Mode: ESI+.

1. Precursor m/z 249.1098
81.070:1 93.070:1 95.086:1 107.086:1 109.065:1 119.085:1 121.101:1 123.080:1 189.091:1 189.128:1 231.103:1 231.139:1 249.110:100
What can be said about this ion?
Likely formula C12H18O4 ([M+Na]+, ion C12H18NaO4+). Estimated probability 0.93. RT = 2.6 min.
Peak formulas, by exact mass: m/z 249.110 C12H18NaO4+ precursor; m/z 189.091 C12H13O2+ loss of H5NaO2; m/z 121.101 C9H13+; m/z 119.085 C9H11+; m/z 109.065 C7H9O+; m/z 107.086 C8H11+; m/z 95.086 C7H11+; m/z 93.070 C7H9+; m/z 81.070 C6H9+

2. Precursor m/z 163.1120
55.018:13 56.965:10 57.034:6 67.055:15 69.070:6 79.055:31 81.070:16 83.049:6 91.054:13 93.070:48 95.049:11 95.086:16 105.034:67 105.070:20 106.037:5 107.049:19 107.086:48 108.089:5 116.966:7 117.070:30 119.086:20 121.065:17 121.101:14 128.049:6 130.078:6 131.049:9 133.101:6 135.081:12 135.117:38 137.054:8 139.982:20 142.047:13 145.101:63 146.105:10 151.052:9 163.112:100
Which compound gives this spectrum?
Ion formula C11H15O+; adduct and structure open. Estimated probability 1.00. RT = 2.6 min.
Peak formulas, by exact mass: m/z 163.112 C11H15O+ precursor; m/z 145.101 C11H13+ loss of H2O; m/z 135.117 C10H15+ loss of CO; m/z 135.081 C9H11O+ loss of C2H4; m/z 133.101 C10H13+ loss of CH2O; m/z 121.101 C9H13+ loss of C2H2O; m/z 121.065 C8H9O+ loss of C3H6; m/z 119.086 C9H11+ loss of C2H4O; m/z 117.070 C9H9+ loss of C2H6O; m/z 107.086 C8H11+ loss of C3H4O; m/z 107.049 C7H7O+ loss of C4H8; m/z 105.070 C8H9+ loss of C3H6O; m/z 105.034 C7H5O+ loss of C4H10; m/z 95.086 C7H11+ loss of C4H4O; m/z 95.049 C6H7O+ loss of C5H8; m/z 93.070 C7H9+ loss of C4H6O; m/z 91.054 C7H7+ loss of C4H8O; m/z 83.049 C5H7O+ loss of C6H8; m/z 81.070 C6H9+ loss of C5H6O; m/z 79.055 C6H7+ loss of C5H8O; m/z 69.070 C5H9+ loss of C6H6O; m/z 67.055 C5H7+ loss of C6H8O; m/z 57.034 C3H5O+; m/z 55.018 C3H3O+

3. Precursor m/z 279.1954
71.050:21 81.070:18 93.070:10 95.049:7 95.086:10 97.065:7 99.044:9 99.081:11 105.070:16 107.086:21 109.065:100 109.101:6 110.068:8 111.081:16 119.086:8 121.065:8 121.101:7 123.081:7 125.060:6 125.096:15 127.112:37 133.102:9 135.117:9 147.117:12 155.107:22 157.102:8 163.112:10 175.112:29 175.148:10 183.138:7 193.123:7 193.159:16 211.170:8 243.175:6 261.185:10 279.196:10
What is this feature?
Ion formula C17H27O3+; adduct and structure open. Estimated probability 0.99. RT = 2.6 min.
Peak formulas, by exact mass: m/z 279.196 C17H27O3+ precursor; m/z 261.185 C17H25O2+ loss of H2O; m/z 243.175 C17H23O+ loss of 2 H2O; m/z 211.170 C13H23O2+ loss of C4H4O; m/z 193.159 C13H21O+ loss of C4H6O2; m/z 193.123 C12H17O2+ loss of C5H10O; m/z 183.138 C11H19O2+ loss of C6H8O; m/z 175.148 C13H19+; m/z 175.112 C12H15O+; m/z 163.112 C11H15O+; m/z 155.107 C9H15O2+; m/z 147.117 C11H15+; m/z 135.117 C10H15+; m/z 133.102 C10H13+; m/z 127.112 C8H15O+; m/z 125.096 C8H13O+; m/z 125.060 C7H9O2+; m/z 121.101 C9H13+; m/z 121.065 C8H9O+; m/z 119.086 C9H11+; m/z 111.081 C7H11O+; m/z 109.101 C8H13+; m/z 109.065 C7H9O+; m/z 107.086 C8H11+; m/z 105.070 C8H9+; m/z 99.081 C6H11O+; m/z 99.044 C5H7O2+; m/z 97.065 C6H9O+; m/z 95.086 C7H11+; m/z 95.049 C6H7O+; m/z 93.070 C7H9+; m/z 81.070 C6H9+; m/z 71.050 C4H7O+

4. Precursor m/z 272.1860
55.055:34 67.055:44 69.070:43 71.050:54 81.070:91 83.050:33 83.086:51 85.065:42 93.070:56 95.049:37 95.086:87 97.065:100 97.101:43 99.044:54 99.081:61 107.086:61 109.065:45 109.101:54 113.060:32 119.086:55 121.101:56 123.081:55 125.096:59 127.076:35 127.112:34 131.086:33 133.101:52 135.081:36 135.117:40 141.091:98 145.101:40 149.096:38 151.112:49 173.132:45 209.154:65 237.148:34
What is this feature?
Likely formula C14H22O4 ([M+NH4]+, ion C14H26NO4+). Estimated probability 0.93. RT = 2.6 min.
Peak formulas, by exact mass: m/z 237.148 C14H21O3+ loss of H2O + NH3; m/z 209.154 C13H21O2+ loss of CH5NO2; m/z 173.132 C13H17+ loss of CH9NO4; m/z 151.112 C10H15O+; m/z 149.096 C10H13O+; m/z 145.101 C11H13+; m/z 141.091 C8H13O2+; m/z 135.117 C10H15+; m/z 135.081 C9H11O+; m/z 133.101 C10H13+; m/z 131.086 C10H11+; m/z 127.112 C8H15O+; m/z 127.076 C7H11O2+; m/z 125.096 C8H13O+; m/z 121.101 C9H13+; m/z 119.086 C9H11+; m/z 113.060 C6H9O2+; m/z 109.101 C8H13+; m/z 109.065 C7H9O+; m/z 107.086 C8H11+; m/z 99.081 C6H11O+; m/z 99.044 C5H7O2+; m/z 97.101 C7H13+; m/z 97.065 C6H9O+; m/z 95.086 C7H11+; m/z 95.049 C6H7O+; m/z 93.070 C7H9+; m/z 85.065 C5H9O+; m/z 83.086 C6H11+; m/z 83.050 C5H7O+; m/z 81.070 C6H9+; m/z 71.050 C4H7O+; m/z 69.070 C5H9+; m/z 67.055 C5H7+; m/z 55.055 C4H7+

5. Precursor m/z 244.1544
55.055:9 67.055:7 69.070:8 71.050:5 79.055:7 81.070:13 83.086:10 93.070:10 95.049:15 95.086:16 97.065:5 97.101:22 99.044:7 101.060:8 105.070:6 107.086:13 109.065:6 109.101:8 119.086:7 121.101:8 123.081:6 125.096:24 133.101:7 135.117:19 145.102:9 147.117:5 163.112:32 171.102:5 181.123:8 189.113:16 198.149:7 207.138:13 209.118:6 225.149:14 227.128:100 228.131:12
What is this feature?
Ion formula C12H22NO4+; adduct and structure open. Estimated probability 0.99. RT = 2.7 min.
Peak formulas, by exact mass: m/z 227.128 C12H19O4+ loss of NH3; m/z 209.118 C12H17O3+ loss of H2O + NH3; m/z 198.149 C11H20NO2+ loss of CH2O2; m/z 189.113 C9H17O4+ loss of C3H5N; m/z 181.123 C11H17O2+ loss of CH5NO2; m/z 171.102 C9H15O3+ loss of C3H7NO; m/z 163.112 C11H15O+ loss of CH7NO3; m/z 147.117 C11H15+ loss of CH7NO4; m/z 145.102 C11H13+ loss of CH9NO4; m/z 135.117 C10H15+; m/z 133.101 C10H13+; m/z 125.096 C8H13O+; m/z 121.101 C9H13+; m/z 119.086 C9H11+; m/z 109.101 C8H13+; m/z 109.065 C7H9O+; m/z 107.086 C8H11+; m/z 105.070 C8H9+; m/z 101.060 C5H9O2+; m/z 99.044 C5H7O2+; m/z 97.101 C7H13+; m/z 97.065 C6H9O+; m/z 95.086 C7H11+; m/z 95.049 C6H7O+; m/z 93.070 C7H9+; m/z 83.086 C6H11+; m/z 81.070 C6H9+; m/z 79.055 C6H7+; m/z 71.050 C4H7O+; m/z 69.070 C5H9+; m/z 67.055 C5H7+; m/z 55.055 C4H7+

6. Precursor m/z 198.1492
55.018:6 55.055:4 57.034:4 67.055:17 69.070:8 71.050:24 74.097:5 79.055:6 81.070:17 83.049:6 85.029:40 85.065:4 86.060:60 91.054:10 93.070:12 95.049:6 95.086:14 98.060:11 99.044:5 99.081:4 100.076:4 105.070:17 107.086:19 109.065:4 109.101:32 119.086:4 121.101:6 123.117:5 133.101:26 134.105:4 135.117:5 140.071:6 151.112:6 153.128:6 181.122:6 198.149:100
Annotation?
Tentative composition C11H20NO2+. Estimated probability 0.81. RT = 2.7 min.
Peak formulas, by exact mass: m/z 198.149 C11H20NO2+ precursor; m/z 181.122 C11H17O2+ loss of NH3; m/z 153.128 C10H17O+ loss of CH3NO; m/z 151.112 C10H15O+ loss of CH5NO; m/z 140.071 C7H10NO2+ loss of C4H10; m/z 135.117 C10H15+ loss of CH5NO2; m/z 133.101 C10H13+ loss of CH7NO2; m/z 123.117 C9H15+ loss of C2H5NO2; m/z 121.101 C9H13+ loss of C2H7NO2; m/z 119.086 C9H11+ loss of C2H9NO2; m/z 109.101 C8H13+ loss of C3H7NO2; m/z 109.065 C7H9O+ loss of C4H11NO; m/z 107.086 C8H11+ loss of C3H9NO2; m/z 105.070 C8H9+ loss of C3H11NO2; m/z 100.076 C5H10NO+ loss of C6H10O; m/z 99.081 C6H11O+ loss of C5H9NO; m/z 99.044 C5H7O2+ loss of C6H13N; m/z 98.060 C5H8NO+; m/z 95.086 C7H11+; m/z 95.049 C6H7O+; m/z 93.070 C7H9+; m/z 91.054 C7H7+; m/z 86.060 C4H8NO+; m/z 85.065 C5H9O+; m/z 85.029 C4H5O2+; m/z 83.049 C5H7O+; m/z 81.070 C6H9+; m/z 79.055 C6H7+; m/z 74.097 C4H12N+; m/z 71.050 C4H7O+; m/z 69.070 C5H9+; m/z 67.055 C5H7+; m/z 57.034 C3H5O+; m/z 55.055 C4H7+; m/z 55.018 C3H3O+

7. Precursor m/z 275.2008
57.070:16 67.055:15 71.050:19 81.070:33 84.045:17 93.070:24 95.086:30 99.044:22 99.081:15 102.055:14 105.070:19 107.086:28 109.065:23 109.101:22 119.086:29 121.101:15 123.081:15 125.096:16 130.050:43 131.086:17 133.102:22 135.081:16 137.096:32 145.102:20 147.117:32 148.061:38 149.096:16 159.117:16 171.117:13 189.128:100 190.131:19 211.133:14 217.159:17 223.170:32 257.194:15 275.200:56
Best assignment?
Ion formula C18H27O2+; adduct and structure open. Estimated probability 1.00. RT = 2.7 min.
Peak formulas, by exact mass: m/z 275.200 C18H27O2+ precursor; m/z 223.170 C14H23O2+ loss of C4H4; m/z 217.159 C15H21O+ loss of C3H6O; m/z 189.128 C13H17O+ loss of C5H10O; m/z 171.117 C13H15+; m/z 159.117 C12H15+; m/z 149.096 C10H13O+; m/z 147.117 C11H15+; m/z 145.102 C11H13+; m/z 137.096 C9H13O+; m/z 135.081 C9H11O+; m/z 133.102 C10H13+; m/z 131.086 C10H11+; m/z 125.096 C8H13O+; m/z 121.101 C9H13+; m/z 119.086 C9H11+; m/z 109.101 C8H13+; m/z 109.065 C7H9O+; m/z 107.086 C8H11+; m/z 105.070 C8H9+; m/z 99.081 C6H11O+; m/z 99.044 C5H7O2+; m/z 95.086 C7H11+; m/z 93.070 C7H9+; m/z 81.070 C6H9+; m/z 71.050 C4H7O+; m/z 67.055 C5H7+; m/z 57.070 C4H9+

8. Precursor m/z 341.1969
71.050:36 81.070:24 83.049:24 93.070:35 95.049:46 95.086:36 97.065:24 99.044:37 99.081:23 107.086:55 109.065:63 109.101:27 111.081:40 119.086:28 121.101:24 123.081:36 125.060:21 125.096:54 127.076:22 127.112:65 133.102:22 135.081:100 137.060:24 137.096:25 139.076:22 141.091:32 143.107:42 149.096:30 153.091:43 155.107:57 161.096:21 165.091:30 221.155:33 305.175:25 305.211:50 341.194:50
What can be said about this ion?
Ion formula C18H29O6+; adduct and structure open. Estimated probability 0.98. RT = 2.7 min.
Peak formulas, by exact mass: m/z 341.194 C18H29O6+ precursor; m/z 305.175 C18H25O4+ loss of 2 H2O; m/z 221.155 C14H21O2+; m/z 165.091 C10H13O2+; m/z 161.096 C11H13O+; m/z 155.107 C9H15O2+; m/z 153.091 C9H13O2+; m/z 149.096 C10H13O+; m/z 143.107 C8H15O2+; m/z 141.091 C8H13O2+; m/z 139.076 C8H11O2+; m/z 137.096 C9H13O+; m/z 137.060 C8H9O2+; m/z 135.081 C9H11O+; m/z 133.102 C10H13+; m/z 127.112 C8H15O+; m/z 127.076 C7H11O2+; m/z 125.096 C8H13O+; m/z 125.060 C7H9O2+; m/z 121.101 C9H13+; m/z 119.086 C9H11+; m/z 111.081 C7H11O+; m/z 109.101 C8H13+; m/z 109.065 C7H9O+; m/z 107.086 C8H11+; m/z 99.081 C6H11O+; m/z 99.044 C5H7O2+; m/z 97.065 C6H9O+; m/z 95.086 C7H11+; m/z 95.049 C6H7O+; m/z 93.070 C7H9+; m/z 83.049 C5H7O+; m/z 81.070 C6H9+; m/z 71.050 C4H7O+

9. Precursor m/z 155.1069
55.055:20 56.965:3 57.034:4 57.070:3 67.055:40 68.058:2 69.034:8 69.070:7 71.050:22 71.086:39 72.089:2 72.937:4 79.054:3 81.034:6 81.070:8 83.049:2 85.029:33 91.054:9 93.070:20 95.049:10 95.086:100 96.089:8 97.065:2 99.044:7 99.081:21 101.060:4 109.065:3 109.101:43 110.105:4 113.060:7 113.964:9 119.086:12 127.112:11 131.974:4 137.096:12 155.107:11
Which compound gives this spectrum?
Ion formula C9H15O2+; adduct and structure open. Estimated probability 1.00. May be an in-source fragment of scan 8. RT = 2.7 min.
Peak formulas, by exact mass: m/z 155.107 C9H15O2+ precursor; m/z 137.096 C9H13O+ loss of H2O; m/z 127.112 C8H15O+ loss of CO; m/z 119.086 C9H11+ loss of 2 H2O; m/z 113.060 C6H9O2+ loss of C3H6; m/z 109.101 C8H13+ loss of CH2O2; m/z 99.081 C6H11O+ loss of C3H4O; m/z 99.044 C5H7O2+ loss of C4H8; m/z 95.086 C7H11+ loss of C2H4O2; m/z 95.049 C6H7O+ loss of C3H8O; m/z 93.070 C7H9+ loss of C2H6O2; m/z 91.054 C7H7+ loss of C2H8O2; m/z 85.029 C4H5O2+ loss of C5H10; m/z 81.070 C6H9+ loss of C3H6O2; m/z 81.034 C5H5O+ loss of C4H10O; m/z 71.086 C5H11+ loss of C4H4O2; m/z 71.050 C4H7O+ loss of C5H8O; m/z 69.070 C5H9+ loss of C4H6O2; m/z 69.034 C4H5O+ loss of C5H10O; m/z 67.055 C5H7+ loss of C4H8O2; m/z 55.055 C4H7+

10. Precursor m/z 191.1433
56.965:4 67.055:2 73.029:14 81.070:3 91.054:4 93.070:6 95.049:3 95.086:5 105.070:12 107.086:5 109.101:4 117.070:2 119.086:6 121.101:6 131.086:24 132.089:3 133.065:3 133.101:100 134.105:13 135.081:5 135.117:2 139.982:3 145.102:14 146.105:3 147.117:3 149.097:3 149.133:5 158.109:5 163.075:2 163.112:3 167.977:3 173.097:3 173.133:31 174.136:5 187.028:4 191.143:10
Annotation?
Ion formula C13H19O+; adduct and structure open. Estimated probability 1.00. RT = 2.7 min.
Peak formulas, by exact mass: m/z 191.143 C13H19O+ precursor; m/z 173.133 C13H17+ loss of H2O; m/z 149.133 C11H17+ loss of C2H2O; m/z 145.102 C11H13+ loss of C2H6O; m/z 135.081 C9H11O+ loss of C4H8; m/z 133.101 C10H13+ loss of C3H6O; m/z 131.086 C10H11+ loss of C3H8O; m/z 121.101 C9H13+ loss of C4H6O; m/z 119.086 C9H11+ loss of C4H8O; m/z 107.086 C8H11+ loss of C5H8O; m/z 105.070 C8H9+ loss of C5H10O; m/z 95.086 C7H11+ loss of C6H8O; m/z 93.070 C7H9+ loss of C6H10O

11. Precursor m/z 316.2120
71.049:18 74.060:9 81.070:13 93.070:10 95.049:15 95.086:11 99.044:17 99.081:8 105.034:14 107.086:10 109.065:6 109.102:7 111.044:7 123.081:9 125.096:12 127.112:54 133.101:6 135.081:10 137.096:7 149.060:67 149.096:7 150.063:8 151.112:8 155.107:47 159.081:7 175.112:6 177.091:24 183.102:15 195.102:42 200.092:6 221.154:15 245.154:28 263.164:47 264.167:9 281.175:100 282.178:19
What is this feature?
Likely formula C16H26O5 ([M+NH4]+, ion C16H30NO5+). Estimated probability 0.97. RT = 2.7 min.
Peak formulas, by exact mass: m/z 281.175 C16H25O4+ loss of H2O + NH3; m/z 263.164 C16H23O3+ loss of 2 H2O + NH3; m/z 245.154 C16H21O2+ loss of H9NO3; m/z 221.154 C14H21O2+ loss of C2H9NO3; m/z 200.092 C9H14NO4+; m/z 183.102 C10H15O3+; m/z 159.081 C11H11O+; m/z 155.107 C9H15O2+; m/z 151.112 C10H15O+; m/z 149.096 C10H13O+; m/z 149.060 C9H9O2+; m/z 137.096 C9H13O+; m/z 135.081 C9H11O+; m/z 133.101 C10H13+; m/z 127.112 C8H15O+; m/z 125.096 C8H13O+; m/z 111.044 C6H7O2+; m/z 109.102 C8H13+; m/z 109.065 C7H9O+; m/z 107.086 C8H11+; m/z 105.034 C7H5O+; m/z 99.081 C6H11O+; m/z 99.044 C5H7O2+; m/z 95.086 C7H11+; m/z 95.049 C6H7O+; m/z 93.070 C7H9+; m/z 81.070 C6H9+; m/z 71.049 C4H7O+

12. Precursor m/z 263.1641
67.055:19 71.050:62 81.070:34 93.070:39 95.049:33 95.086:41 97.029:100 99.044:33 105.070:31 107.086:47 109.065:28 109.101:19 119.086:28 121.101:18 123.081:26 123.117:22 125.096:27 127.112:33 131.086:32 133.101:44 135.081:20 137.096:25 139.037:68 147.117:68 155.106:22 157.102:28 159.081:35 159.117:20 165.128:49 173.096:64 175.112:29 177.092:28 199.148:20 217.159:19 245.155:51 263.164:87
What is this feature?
Ion formula C16H23O3+; adduct and structure open. Estimated probability 1.00. Possibly an in-source product of scan 11. RT = 2.7 min.
Peak formulas, by exact mass: m/z 263.164 C16H23O3+ precursor; m/z 245.155 C16H21O2+ loss of H2O; m/z 217.159 C15H21O+ loss of CH2O2; m/z 199.148 C15H19+ loss of CH2O2 + H2O; m/z 177.092 C11H13O2+ loss of C5H10O; m/z 175.112 C12H15O+ loss of C4H8O2; m/z 173.096 C12H13O+ loss of C4H10O2; m/z 165.128 C11H17O+ loss of C5H6O2; m/z 159.117 C12H15+; m/z 159.081 C11H11O+; m/z 157.102 C12H13+; m/z 155.106 C9H15O2+; m/z 147.117 C11H15+; m/z 137.096 C9H13O+; m/z 135.081 C9H11O+; m/z 133.101 C10H13+; m/z 131.086 C10H11+; m/z 127.112 C8H15O+; m/z 125.096 C8H13O+; m/z 123.117 C9H15+; m/z 121.101 C9H13+; m/z 119.086 C9H11+; m/z 109.101 C8H13+; m/z 109.065 C7H9O+; m/z 107.086 C8H11+; m/z 105.070 C8H9+; m/z 99.044 C5H7O2+; m/z 97.029 C5H5O2+; m/z 95.086 C7H11+; m/z 95.049 C6H7O+; m/z 93.070 C7H9+; m/z 81.070 C6H9+; m/z 71.050 C4H7O+; m/z 67.055 C5H7+

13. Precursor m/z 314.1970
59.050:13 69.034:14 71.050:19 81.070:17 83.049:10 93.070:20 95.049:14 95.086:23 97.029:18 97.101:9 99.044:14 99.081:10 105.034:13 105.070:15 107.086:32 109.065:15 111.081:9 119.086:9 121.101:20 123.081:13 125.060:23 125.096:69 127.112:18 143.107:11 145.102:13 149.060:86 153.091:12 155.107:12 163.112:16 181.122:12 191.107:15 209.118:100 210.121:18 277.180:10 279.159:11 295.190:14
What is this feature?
Ion formula C16H28NO5+; adduct and structure open. Another ion of the same compound would help confirm this. Estimated probability 0.96. RT = 2.7 min.
Peak formulas, by exact mass: m/z 279.159 C16H23O4+ loss of H2O + NH3; m/z 209.118 C12H17O3+; m/z 181.122 C11H17O2+; m/z 163.112 C11H15O+; m/z 155.107 C9H15O2+; m/z 153.091 C9H13O2+; m/z 149.060 C9H9O2+; m/z 145.102 C11H13+; m/z 143.107 C8H15O2+; m/z 127.112 C8H15O+; m/z 125.096 C8H13O+; m/z 125.060 C7H9O2+; m/z 121.101 C9H13+; m/z 119.086 C9H11+; m/z 111.081 C7H11O+; m/z 109.065 C7H9O+; m/z 107.086 C8H11+; m/z 105.070 C8H9+; m/z 105.034 C7H5O+; m/z 99.081 C6H11O+; m/z 99.044 C5H7O2+; m/z 97.101 C7H13+; m/z 97.029 C5H5O2+; m/z 95.086 C7H11+; m/z 95.049 C6H7O+; m/z 93.070 C7H9+; m/z 83.049 C5H7O+; m/z 81.070 C6H9+; m/z 71.050 C4H7O+; m/z 69.034 C4H5O+; m/z 59.050 C3H7O+

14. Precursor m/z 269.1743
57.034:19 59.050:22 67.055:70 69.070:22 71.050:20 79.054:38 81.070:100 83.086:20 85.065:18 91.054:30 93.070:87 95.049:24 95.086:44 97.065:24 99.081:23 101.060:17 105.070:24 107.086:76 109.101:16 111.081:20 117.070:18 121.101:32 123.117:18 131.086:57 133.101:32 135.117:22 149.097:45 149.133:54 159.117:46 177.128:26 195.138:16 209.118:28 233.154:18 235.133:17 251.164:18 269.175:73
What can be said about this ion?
Ion formula C15H25O4+; adduct and structure open. Estimated probability 1.00. RT = 2.8 min.
Peak formulas, by exact mass: m/z 269.175 C15H25O4+ precursor; m/z 251.164 C15H23O3+ loss of H2O; m/z 235.133 C14H19O3+ loss of CH6O; m/z 233.154 C15H21O2+ loss of 2 H2O; m/z 209.118 C12H17O3+ loss of C3H8O; m/z 195.138 C12H19O2+ loss of C3H6O2; m/z 177.128 C12H17O+ loss of C3H8O3; m/z 159.117 C12H15+; m/z 149.133 C11H17+; m/z 149.097 C10H13O+; m/z 135.117 C10H15+; m/z 133.101 C10H13+; m/z 131.086 C10H11+; m/z 123.117 C9H15+; m/z 121.101 C9H13+; m/z 117.070 C9H9+; m/z 111.081 C7H11O+; m/z 109.101 C8H13+; m/z 107.086 C8H11+; m/z 105.070 C8H9+; m/z 101.060 C5H9O2+; m/z 99.081 C6H11O+; m/z 97.065 C6H9O+; m/z 95.086 C7H11+; m/z 95.049 C6H7O+; m/z 93.070 C7H9+; m/z 91.054 C7H7+; m/z 85.065 C5H9O+; m/z 83.086 C6H11+; m/z 81.070 C6H9+; m/z 79.054 C6H7+; m/z 71.050 C4H7O+; m/z 69.070 C5H9+; m/z 67.055 C5H7+; m/z 59.050 C3H7O+; m/z 57.034 C3H5O+

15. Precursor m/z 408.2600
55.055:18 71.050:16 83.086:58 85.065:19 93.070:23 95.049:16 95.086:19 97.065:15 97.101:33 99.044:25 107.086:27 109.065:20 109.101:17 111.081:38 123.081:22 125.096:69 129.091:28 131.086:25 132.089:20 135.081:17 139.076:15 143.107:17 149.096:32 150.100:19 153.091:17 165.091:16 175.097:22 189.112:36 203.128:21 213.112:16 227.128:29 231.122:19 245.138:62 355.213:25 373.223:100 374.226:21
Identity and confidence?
Likely formula C19H34O8 ([M+NH4]+, ion C19H38NO8+). Estimated probability 0.96. RT = 2.8 min.
Peak formulas, by exact mass: m/z 373.223 C19H33O7+ loss of H2O + NH3; m/z 355.213 C19H31O6+ loss of 2 H2O + NH3; m/z 245.138 C12H21O5+; m/z 231.122 C11H19O5+; m/z 213.112 C11H17O4+; m/z 203.128 C10H19O4+; m/z 189.112 C9H17O4+; m/z 175.097 C8H15O4+; m/z 165.091 C10H13O2+; m/z 153.091 C9H13O2+; m/z 149.096 C10H13O+; m/z 143.107 C8H15O2+; m/z 139.076 C8H11O2+; m/z 135.081 C9H11O+; m/z 131.086 C10H11+; m/z 129.091 C7H13O2+; m/z 125.096 C8H13O+; m/z 111.081 C7H11O+; m/z 109.101 C8H13+; m/z 109.065 C7H9O+; m/z 107.086 C8H11+; m/z 99.044 C5H7O2+; m/z 97.101 C7H13+; m/z 97.065 C6H9O+; m/z 95.086 C7H11+; m/z 95.049 C6H7O+; m/z 93.070 C7H9+; m/z 85.065 C5H9O+; m/z 83.086 C6H11+; m/z 71.050 C4H7O+; m/z 55.055 C4H7+

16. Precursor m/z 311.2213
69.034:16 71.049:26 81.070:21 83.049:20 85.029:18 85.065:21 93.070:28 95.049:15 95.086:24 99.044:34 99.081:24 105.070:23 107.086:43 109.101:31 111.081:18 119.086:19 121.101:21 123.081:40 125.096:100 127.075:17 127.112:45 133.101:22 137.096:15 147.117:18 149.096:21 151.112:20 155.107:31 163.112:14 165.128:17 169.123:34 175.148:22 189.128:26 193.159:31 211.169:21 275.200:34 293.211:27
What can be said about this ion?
Ion formula C18H31O4+; adduct and structure open. Estimated probability 1.00. RT = 2.8 min.
Peak formulas, by exact mass: m/z 293.211 C18H29O3+ loss of H2O; m/z 275.200 C18H27O2+ loss of 2 H2O; m/z 211.169 C13H23O2+; m/z 193.159 C13H21O+; m/z 175.148 C13H19+; m/z 169.123 C10H17O2+; m/z 165.128 C11H17O+; m/z 163.112 C11H15O+; m/z 155.107 C9H15O2+; m/z 151.112 C10H15O+; m/z 149.096 C10H13O+; m/z 147.117 C11H15+; m/z 137.096 C9H13O+; m/z 133.101 C10H13+; m/z 127.112 C8H15O+; m/z 127.075 C7H11O2+; m/z 125.096 C8H13O+; m/z 121.101 C9H13+; m/z 119.086 C9H11+; m/z 111.081 C7H11O+; m/z 109.101 C8H13+; m/z 107.086 C8H11+; m/z 105.070 C8H9+; m/z 99.081 C6H11O+; m/z 99.044 C5H7O2+; m/z 95.086 C7H11+; m/z 95.049 C6H7O+; m/z 93.070 C7H9+; m/z 85.065 C5H9O+; m/z 85.029 C4H5O2+; m/z 83.049 C5H7O+; m/z 81.070 C6H9+; m/z 71.049 C4H7O+; m/z 69.034 C4H5O+

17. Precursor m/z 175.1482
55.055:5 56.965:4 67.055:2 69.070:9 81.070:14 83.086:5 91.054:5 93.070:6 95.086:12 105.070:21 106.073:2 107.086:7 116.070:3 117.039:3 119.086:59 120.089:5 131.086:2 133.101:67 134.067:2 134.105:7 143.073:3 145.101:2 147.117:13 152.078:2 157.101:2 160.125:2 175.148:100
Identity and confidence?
Ion formula C13H19+; adduct and structure open. Estimated probability 1.00. RT = 2.8 min.
Peak formulas, by exact mass: m/z 175.148 C13H19+ precursor; m/z 147.117 C11H15+ loss of C2H4; m/z 133.101 C10H13+ loss of C3H6; m/z 119.086 C9H11+ loss of C4H8; m/z 107.086 C8H11+ loss of C5H8; m/z 105.070 C8H9+ loss of C5H10; m/z 95.086 C7H11+ loss of C6H8; m/z 93.070 C7H9+ loss of C6H10; m/z 91.054 C7H7+ loss of C6H12; m/z 83.086 C6H11+ loss of C7H8; m/z 81.070 C6H9+ loss of C7H10; m/z 69.070 C5H9+; m/z 55.055 C4H7+

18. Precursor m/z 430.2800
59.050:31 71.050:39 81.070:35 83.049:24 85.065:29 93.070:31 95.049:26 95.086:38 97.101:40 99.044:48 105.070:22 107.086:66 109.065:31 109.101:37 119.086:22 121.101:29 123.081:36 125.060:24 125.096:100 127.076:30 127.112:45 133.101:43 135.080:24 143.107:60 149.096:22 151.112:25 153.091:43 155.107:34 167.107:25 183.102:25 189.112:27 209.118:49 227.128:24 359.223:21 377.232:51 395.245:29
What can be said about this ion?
Likely formula C22H36O7 ([M+NH4]+, ion C22H40NO7+). Estimated probability 0.98. RT = 2.8 min.
Peak formulas, by exact mass: m/z 395.245 C22H35O6+ loss of H2O + NH3; m/z 377.232 C22H33O5+ loss of 2 H2O + NH3; m/z 359.223 C22H31O4+ loss of H9NO3; m/z 227.128 C12H19O4+; m/z 209.118 C12H17O3+; m/z 189.112 C9H17O4+; m/z 183.102 C10H15O3+; m/z 167.107 C10H15O2+; m/z 155.107 C9H15O2+; m/z 153.091 C9H13O2+; m/z 151.112 C10H15O+; m/z 149.096 C10H13O+; m/z 143.107 C8H15O2+; m/z 135.080 C9H11O+; m/z 133.101 C10H13+; m/z 127.112 C8H15O+; m/z 127.076 C7H11O2+; m/z 125.096 C8H13O+; m/z 125.060 C7H9O2+; m/z 121.101 C9H13+; m/z 119.086 C9H11+; m/z 109.101 C8H13+; m/z 109.065 C7H9O+; m/z 107.086 C8H11+; m/z 105.070 C8H9+; m/z 99.044 C5H7O2+; m/z 97.101 C7H13+; m/z 95.086 C7H11+; m/z 95.049 C6H7O+; m/z 93.070 C7H9+; m/z 85.065 C5H9O+; m/z 83.049 C5H7O+; m/z 81.070 C6H9+; m/z 71.050 C4H7O+; m/z 59.050 C3H7O+

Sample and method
Species: Homo sapiens
Acquired on: Q Exactive
Sample metadata: extract: ethanol-water (9:1); material: arm skin swab; method: C18 reverse phase, positive ESI, Q Exactive; time: day 8
